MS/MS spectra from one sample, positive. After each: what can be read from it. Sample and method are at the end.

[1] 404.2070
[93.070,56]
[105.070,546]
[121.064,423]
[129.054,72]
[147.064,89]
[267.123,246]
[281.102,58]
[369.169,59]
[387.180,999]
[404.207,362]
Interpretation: Likely formula C22H26O6 ([M+NH4]+, ion C22H30NO6+). Estimated probability 0.99. tR 0.5 min.
Chance of each structure for C22H26O6 [M+NH4]+: 47% Cc1ccc(C2OC3COC(c4ccc(C)cc4)OC3C(C(O)CO)O2)cc1 | 6% Cc1cccc(C2OC3COC(c4cccc(C)c4)OC3C(C(O)CO)O2)c1 | 5% Cc1ccccc1C1OC2COC(c3ccccc3C)OC2C(C(O)CO)O1 | 4% Cc1ccc(C2OCC(C3OC(c4ccc(C)cc4)OC3C(O)CO)O2)cc1 | 38% none of these
Peaks: 404.207 = C22H30NO6+ precursor | 387.180 = C22H27O6+ | 369.169 = C22H25O5+ | 281.102 = C14H17O6+ | 267.123 = C14H19O5+ | 147.064 = C6H11O4+ | 129.054 = C6H9O3+ | 121.064 = C8H9O+ | 105.070 = C8H9+ | 93.070 = C7H9+

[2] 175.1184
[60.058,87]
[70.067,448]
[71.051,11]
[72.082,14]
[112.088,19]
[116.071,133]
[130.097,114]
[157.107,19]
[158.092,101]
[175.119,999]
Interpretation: Neutral formula C6H14N4O2 ([M+H]+); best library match Arginine, SMILES N=C(N)NCCCC(N)C(=O)O. A positional isomer or stereoisomer could give the same spectrum. (Carboxylic acids and derivatives). tR 1.0 min.
Peaks: 175.119 = C6H15N4O2+ precursor | 158.092 = C6H12N3O2+ | 157.107 = C6H13N4O+ | 130.097 = C5H12N3O+ | 116.071 = C5H10NO2+ (piece *CCCC(N)C(=O)O) | 112.088 = C5H10N3+

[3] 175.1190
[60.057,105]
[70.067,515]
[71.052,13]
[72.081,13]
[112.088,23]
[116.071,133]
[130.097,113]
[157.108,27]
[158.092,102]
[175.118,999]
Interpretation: Level 2: Arginine | C6H14N4O2 | [M+H]+ | N=C(N)NCCCC(N)C(=O)O Stereochemistry is not determined. tR 2.5 min.
Peaks: 175.118 = C6H15N4O2+ precursor | 158.092 = C6H12N3O2+ | 157.108 = C6H13N4O+ | 130.097 = C5H12N3O+ | 116.071 = C5H10NO2+ (piece *CCCC(N)C(=O)O) | 72.081 = C4H10N+

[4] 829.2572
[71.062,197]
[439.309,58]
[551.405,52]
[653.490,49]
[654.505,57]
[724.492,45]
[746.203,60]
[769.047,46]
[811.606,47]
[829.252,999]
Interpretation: Unassigned. tR 5.5 min.

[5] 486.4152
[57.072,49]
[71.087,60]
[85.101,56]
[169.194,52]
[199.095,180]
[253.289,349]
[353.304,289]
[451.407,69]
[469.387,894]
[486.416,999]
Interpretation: Likely formula C28H52O5 ([M+NH4]+, ion C28H56NO5+). Estimated probability 0.97. tR 5.9 min.
Peaks: 486.416 = C28H56NO5+ precursor | 469.387 = C28H53O5+ | 353.304 = C22H41O3+ | 253.289 = C18H37+ | 199.095 = C10H15O4+ | 169.194 = C12H25+ | 85.101 = C6H13+

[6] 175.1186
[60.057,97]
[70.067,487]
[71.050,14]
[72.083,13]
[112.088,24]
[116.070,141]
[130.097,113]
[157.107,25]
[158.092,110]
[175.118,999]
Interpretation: [M+H]+ of Arginine (C6H14N4O2); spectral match. C(=N)(N)NCCCC(N)C(=O)O. tR 6.5 min.
Peaks: 175.118 = C6H15N4O2+ precursor | 158.092 = C6H12N3O2+ | 130.097 = C5H12N3O+ | 116.070 = C5H10NO2+ (piece *CCCC(N)C(=O)O) | 112.088 = C5H10N3+

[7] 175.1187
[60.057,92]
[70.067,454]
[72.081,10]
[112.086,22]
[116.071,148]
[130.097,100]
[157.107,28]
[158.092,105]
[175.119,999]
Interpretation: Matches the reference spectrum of Arginine. Formula C6H14N4O2, ion [M+H]+, structure N=C(N)NCCCC(N)C(=O)O. tR 6.7 min.
Peaks: 175.119 = C6H15N4O2+ precursor | 158.092 = C6H12N3O2+ | 130.097 = C5H12N3O+ | 116.071 = C5H10NO2+ (piece *CCCC(N)C(=O)O) | 112.086 = C5H10N3+ | 72.081 = C4H10N+

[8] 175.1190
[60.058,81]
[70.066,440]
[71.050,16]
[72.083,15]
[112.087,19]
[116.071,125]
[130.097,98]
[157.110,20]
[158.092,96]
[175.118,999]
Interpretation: Neutral formula C6H14N4O2 ([M+H]+); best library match Arginine, SMILES N=C(N)NCCCC(N)C(=O)O. Isomers are not excluded. Compound class: Organic acids and derivatives / Carboxylic acids and derivatives. tR 7.0 min.
Peaks: 175.118 = C6H15N4O2+ precursor | 158.092 = C6H12N3O2+ | 130.097 = C5H12N3O+ | 116.071 = C5H10NO2+ (piece *CCCC(N)C(=O)O) | 112.087 = C5H10N3+ | 71.050 = C4H7O+ | 70.066 = C4H8N+

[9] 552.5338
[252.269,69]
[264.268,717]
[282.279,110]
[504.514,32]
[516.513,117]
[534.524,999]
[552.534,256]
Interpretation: Level 3: Cer 18:1;O2/17:0 | C35H69NO3 | [M+H]+. tR 7.3 min.
Peaks: 552.534 = C35H70NO3+ precursor | 534.524 = C35H68NO2+ | 516.513 = C35H66NO+ | 282.279 = C18H36NO+ | 264.268 = C18H34N+ | 252.269 = C17H34N+

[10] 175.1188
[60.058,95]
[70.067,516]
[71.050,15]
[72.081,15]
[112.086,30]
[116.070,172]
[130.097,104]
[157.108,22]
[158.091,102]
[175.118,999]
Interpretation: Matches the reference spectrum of Arginine. Formula C6H14N4O2, ion [M+H]+, structure C(CCNC(=N)N)C(N)C(=O)O. A positional isomer or stereoisomer could give the same spectrum. tR 7.5 min.
Peaks: 175.118 = C6H15N4O2+ precursor | 157.108 = C6H13N4O+ | 130.097 = C5H12N3O+ | 116.070 = C5H10NO2+ (piece *CCCC(N)C(=O)O) | 112.086 = C5H10N3+ | 72.081 = C4H10N+

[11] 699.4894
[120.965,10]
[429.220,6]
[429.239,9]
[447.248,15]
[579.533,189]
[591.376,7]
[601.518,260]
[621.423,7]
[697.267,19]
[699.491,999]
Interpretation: Likely formula C37H73O8P ([M+Na]+, ion C37H73NaO8P+). Likely class: Glycerophospholipids. Estimated probability 0.98. tR 7.6 min.
Peaks: 699.491 = C37H73NaO8P+ precursor | 601.518 = C37H70NaO4+ | 579.533 = C35H72NaO4+

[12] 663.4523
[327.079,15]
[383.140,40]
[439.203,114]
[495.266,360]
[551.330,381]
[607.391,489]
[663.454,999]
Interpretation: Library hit: Tris(2,4-di-tert-butylphenyl)phosphate; C42H63O4P; [M+H]+; CC(C)(C)c1ccc(OP(=O)(Oc2ccc(C(C)(C)C)cc2C(C)(C)C)Oc2ccc(C(C)(C)C)cc2C(C)(C)C)c(C(C)(C)C)c1. tR 7.8 min.
Peaks: 663.454 = C42H64O4P+ precursor | 607.391 = C38H56O4P+ | 551.330 = C34H48O4P+ | 495.266 = C30H40O4P+ | 439.203 = C26H32O4P+ | 383.140 = C22H24O4P+

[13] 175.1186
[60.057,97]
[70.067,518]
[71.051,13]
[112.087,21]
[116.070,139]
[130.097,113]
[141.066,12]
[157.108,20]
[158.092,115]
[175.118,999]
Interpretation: Level 2: Arginine | C6H14N4O2 | [M+H]+ | N=C(N)NCCCC(N)C(=O)O Stereochemistry is not determined. Class: Organic acids and derivatives > Carboxylic acids and derivatives. tR 7.9 min.
Peaks: 175.118 = C6H15N4O2+ precursor | 158.092 = C6H12N3O2+ | 157.108 = C6H13N4O+ | 130.097 = C5H12N3O+ | 116.070 = C5H10NO2+ (piece *CCCC(N)C(=O)O) | 112.087 = C5H10N3+

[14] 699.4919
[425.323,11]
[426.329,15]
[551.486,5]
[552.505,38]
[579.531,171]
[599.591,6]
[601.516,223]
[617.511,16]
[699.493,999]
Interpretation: Likely formula C37H73O8P ([M+Na]+, ion C37H73NaO8P+). Likely class: Glycerophospholipids. Estimated probability 0.98. tR 8.0 min.
Peaks: 699.493 = C37H73NaO8P+ precursor | 617.511 = C37H70NaO5+ | 601.516 = C37H70NaO4+ | 579.531 = C35H72NaO4+

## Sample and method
Sample metadata: method: QTOF positive mode; run type: standard; material: lipid standards
Title: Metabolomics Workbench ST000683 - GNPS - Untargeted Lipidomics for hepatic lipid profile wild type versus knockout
